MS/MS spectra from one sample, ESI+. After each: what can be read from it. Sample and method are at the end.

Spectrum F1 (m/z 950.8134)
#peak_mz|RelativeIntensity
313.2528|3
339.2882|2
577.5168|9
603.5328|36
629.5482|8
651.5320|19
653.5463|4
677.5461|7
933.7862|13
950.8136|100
[M+NH4]+ of TG 58:7, C61H104O6 (rule-based lipid annotation). Sum composition; the individual chains are not resolved. Elutes at 10.4 min.
Annotated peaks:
950.8136: C61H108NO6+ (precursor)
651.5320: C43H71O4+
629.5482: C41H73O4+
603.5328: C39H71O4+
577.5168: C37H69O4+
339.2882: C21H39O3+
313.2528: C22H33O+

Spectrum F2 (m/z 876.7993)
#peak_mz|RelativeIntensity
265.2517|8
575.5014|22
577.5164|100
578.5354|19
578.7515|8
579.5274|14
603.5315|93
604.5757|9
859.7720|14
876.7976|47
triacylglycerol; TG 52:2; C55H102O6; [M+NH4]+. Elutes at 10.6 min.
Annotated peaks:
876.7976: C55H106NO6+ (precursor)
859.7720: C55H103O6+ loss of NH3
575.5014: C37H67O4+
265.2517: C18H33O+

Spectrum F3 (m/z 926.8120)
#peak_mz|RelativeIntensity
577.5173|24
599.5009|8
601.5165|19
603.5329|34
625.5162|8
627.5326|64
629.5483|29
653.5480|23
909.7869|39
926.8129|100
Lipid: TG 56:5 (C59H104O6, [M+NH4]+). Sum composition; the individual chains are not resolved. Elutes at 10.5 min.
Annotated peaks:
926.8129: C59H108NO6+ (precursor)
909.7869: C59H105O6+ loss of NH3
653.5480: C43H73O4+
629.5483: C41H73O4+
627.5326: C41H71O4+
603.5329: C39H71O4+
601.5165: C39H69O4+
599.5009: C39H67O4+
577.5173: C37H69O4+

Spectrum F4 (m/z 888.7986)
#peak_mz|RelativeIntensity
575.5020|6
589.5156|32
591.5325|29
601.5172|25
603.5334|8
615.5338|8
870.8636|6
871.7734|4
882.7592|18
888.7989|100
[M+NH4]+ of TG 53:3, C56H102O6 (rule-based lipid annotation). Elutes at 10.6 min.
Annotated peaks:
888.7989: C56H106NO6+ (precursor)
871.7734: C56H103O6+ loss of NH3
615.5338: C40H71O4+
603.5334: C39H71O4+
601.5172: C39H69O4+
591.5325: C38H71O4+
575.5020: C37H67O4+

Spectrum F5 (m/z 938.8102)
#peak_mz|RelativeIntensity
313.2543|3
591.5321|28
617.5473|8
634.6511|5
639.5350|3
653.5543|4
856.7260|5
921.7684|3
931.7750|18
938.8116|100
[M+NH4]+ of TG 57:6, C60H104O6 (rule-based lipid annotation). Elutes at 10.6 min.
Annotated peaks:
938.8116: C60H108NO6+ (precursor)
653.5543: C43H73O4+
639.5350: C42H71O4+
634.6511: C42H84NO2+
591.5321: C38H71O4+
313.2543: C22H33O+

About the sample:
Sample origin: Homo sapiens
Run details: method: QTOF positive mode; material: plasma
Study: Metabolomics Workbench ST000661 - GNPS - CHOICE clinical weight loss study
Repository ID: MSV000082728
